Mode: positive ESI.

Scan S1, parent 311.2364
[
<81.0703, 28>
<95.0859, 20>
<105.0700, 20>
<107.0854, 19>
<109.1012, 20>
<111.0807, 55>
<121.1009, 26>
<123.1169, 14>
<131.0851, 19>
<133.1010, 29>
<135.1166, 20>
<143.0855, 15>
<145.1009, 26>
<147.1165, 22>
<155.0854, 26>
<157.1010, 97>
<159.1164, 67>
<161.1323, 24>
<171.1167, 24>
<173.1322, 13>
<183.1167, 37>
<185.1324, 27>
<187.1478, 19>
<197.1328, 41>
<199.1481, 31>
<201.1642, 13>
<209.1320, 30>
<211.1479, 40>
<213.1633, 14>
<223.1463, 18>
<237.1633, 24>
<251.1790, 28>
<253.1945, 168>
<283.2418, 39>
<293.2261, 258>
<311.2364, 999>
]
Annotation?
Ion formula C22H31O+; adduct and structure open. Likely class: Steroids and steroid derivatives. (p = 0.98). It comes off at 602 s.
Fragment ions: 311.2364: C22H31O+ precursor | 293.2261: C22H29+ (H2O lost) | 283.2418: C21H31+ (CO lost) | 253.1945: C19H25+ (C3H6O lost) | 251.1790: C19H23+ (C3H8O lost) | 237.1633: C18H21+ (C4H10O lost) | 213.1633: C16H21+ (C6H10O lost) | 211.1479: C16H19+ | 209.1320: C16H17+ | 201.1642: C15H21+ | 199.1481: C15H19+ | 197.1328: C15H17+ | 187.1478: C14H19+ | 185.1324: C14H17+ | 183.1167: C14H15+ | 173.1322: C13H17+ | 171.1167: C13H15+ | 161.1323: C12H17+ | 159.1164: C12H15+ | 157.1010: C12H13+ | 155.0854: C12H11+ | 147.1165: C11H15+ | 145.1009: C11H13+ | 143.0855: C11H11+ | 135.1166: C10H15+ | 133.1010: C10H13+ | 131.0851: C10H11+ | 123.1169: C9H15+ | 111.0807: C7H11O+ | 109.1012: C8H13+ | 107.0854: C8H11+ | 105.0700: C8H9+ | 95.0859: C7H11+ | 81.0703: C6H9+

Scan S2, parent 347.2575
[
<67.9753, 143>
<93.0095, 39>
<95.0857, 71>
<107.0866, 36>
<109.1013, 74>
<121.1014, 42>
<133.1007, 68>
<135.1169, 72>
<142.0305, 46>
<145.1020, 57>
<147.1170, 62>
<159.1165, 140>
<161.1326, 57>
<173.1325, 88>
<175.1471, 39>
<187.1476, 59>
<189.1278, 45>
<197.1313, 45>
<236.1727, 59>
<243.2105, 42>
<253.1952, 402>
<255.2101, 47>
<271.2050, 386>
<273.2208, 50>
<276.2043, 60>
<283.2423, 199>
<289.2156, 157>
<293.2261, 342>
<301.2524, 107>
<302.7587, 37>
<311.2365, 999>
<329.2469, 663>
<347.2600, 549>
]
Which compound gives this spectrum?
Ion formula C22H35O3+; adduct and structure open. Likely class: Steroids and steroid derivatives. (p = 1.00). It comes off at 603 s.
Fragment ions: 347.2600: C22H35O3+ precursor | 329.2469: C22H33O2+ (H2O lost) | 311.2365: C22H31O+ (2 H2O lost) | 301.2524: C21H33O+ (CH2O2 lost) | 293.2261: C22H29+ (3 H2O lost) | 289.2156: C19H29O2+ (C3H6O lost) | 283.2423: C21H31+ (CH2O2 + H2O lost) | 273.2208: C19H29O+ (C3H6O2 lost) | 271.2050: C19H27O+ (C3H8O2 lost) | 255.2101: C19H27+ (C3H8O3 lost) | 253.1952: C19H25+ (C3H10O3 lost) | 243.2105: C18H27+ | 189.1278: C13H17O+ | 187.1476: C14H19+ | 173.1325: C13H17+ | 161.1326: C12H17+ | 159.1165: C12H15+ | 147.1170: C11H15+ | 145.1020: C11H13+ | 135.1169: C10H15+ | 133.1007: C10H13+ | 109.1013: C8H13+ | 95.0857: C7H11+

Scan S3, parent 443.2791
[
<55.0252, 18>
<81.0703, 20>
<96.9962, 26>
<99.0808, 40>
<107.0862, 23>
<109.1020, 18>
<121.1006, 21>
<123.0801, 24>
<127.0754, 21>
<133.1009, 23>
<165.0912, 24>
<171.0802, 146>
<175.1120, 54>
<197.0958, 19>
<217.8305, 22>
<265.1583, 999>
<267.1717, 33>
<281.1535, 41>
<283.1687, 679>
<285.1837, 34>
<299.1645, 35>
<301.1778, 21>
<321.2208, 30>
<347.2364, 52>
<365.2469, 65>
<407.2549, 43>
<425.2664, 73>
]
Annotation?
Ion formula C27H39O5+; adduct and structure open. (p = 1.00). It comes off at 606 s.
Fragment ions: 365.2469: C25H33O2+ (C2H6O3 lost) | 347.2364: C25H31O+ (C2H8O4 lost) | 283.1687: C19H23O2+ | 281.1535: C19H21O2+ | 265.1583: C19H21O+ | 175.1120: C12H15O+ | 171.0802: C12H11O+

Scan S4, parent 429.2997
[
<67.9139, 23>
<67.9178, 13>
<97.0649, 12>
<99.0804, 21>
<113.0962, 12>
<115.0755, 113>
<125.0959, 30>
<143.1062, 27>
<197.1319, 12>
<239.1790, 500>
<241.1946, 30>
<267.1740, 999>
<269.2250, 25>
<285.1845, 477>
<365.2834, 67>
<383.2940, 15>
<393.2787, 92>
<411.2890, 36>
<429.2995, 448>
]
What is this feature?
Ion formula C27H41O4+; adduct and structure open. (p = 1.00). It comes off at 613 s.
Fragment ions: 429.2995: C27H41O4+ precursor | 393.2787: C27H37O2+ (2 H2O lost) | 365.2834: C26H37O+ (CH2O2 + H2O lost) | 285.1845: C19H25O2+ | 267.1740: C19H23O+ | 239.1790: C18H23+ | 115.0755: C6H11O2+

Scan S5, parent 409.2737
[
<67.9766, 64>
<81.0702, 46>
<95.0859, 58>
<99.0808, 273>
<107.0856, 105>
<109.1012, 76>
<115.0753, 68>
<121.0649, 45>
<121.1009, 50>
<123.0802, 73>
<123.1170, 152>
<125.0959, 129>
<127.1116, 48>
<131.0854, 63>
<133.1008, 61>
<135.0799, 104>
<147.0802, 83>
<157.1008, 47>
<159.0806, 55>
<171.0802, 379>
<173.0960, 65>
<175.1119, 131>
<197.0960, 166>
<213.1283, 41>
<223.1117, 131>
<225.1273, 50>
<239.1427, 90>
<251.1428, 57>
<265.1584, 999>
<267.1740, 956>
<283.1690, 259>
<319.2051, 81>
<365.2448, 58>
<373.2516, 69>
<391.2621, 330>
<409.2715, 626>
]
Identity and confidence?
Ion formula C27H37O3+; adduct and structure open. Likely class: Steroids and steroid derivatives. (p = 1.00). It comes off at 614 s.
Fragment ions: 409.2715: C27H37O3+ precursor | 391.2621: C27H35O2+ (H2O lost) | 373.2516: C27H33O+ (2 H2O lost) | 319.2051: C23H27O+ (C4H10O2 lost) | 283.1690: C19H23O2+ | 267.1740: C19H23O+ | 265.1584: C19H21O+ | 251.1428: C18H19O+ | 239.1427: C17H19O+ | 225.1273: C16H17O+ | 223.1117: C16H15O+ | 213.1283: C15H17O+ | 197.0960: C14H13O+ | 175.1119: C12H15O+ | 173.0960: C12H13O+ | 171.0802: C12H11O+ | 159.0806: C11H11O+ | 157.1008: C12H13+ | 147.0802: C10H11O+ | 135.0799: C9H11O+ | 133.1008: C10H13+ | 131.0854: C10H11+ | 127.1116: C8H15O+ | 125.0959: C8H13O+ | 123.1170: C9H15+ | 123.0802: C8H11O+ | 121.0649: C8H9O+ | 115.0753: C6H11O2+ | 109.1012: C8H13+ | 107.0856: C8H11+ | 99.0808: C6H11O+ | 95.0859: C7H11+ | 81.0702: C6H9+

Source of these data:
Source: Solanum capsicoides
Acquired on: Q Exactive Plus
Preparation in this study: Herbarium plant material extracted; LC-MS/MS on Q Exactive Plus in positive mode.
Material: herbarium plant specimen
Method: positive mode, Q Exactive Plus
Study: RFA Herbarium Solanum samples 2018
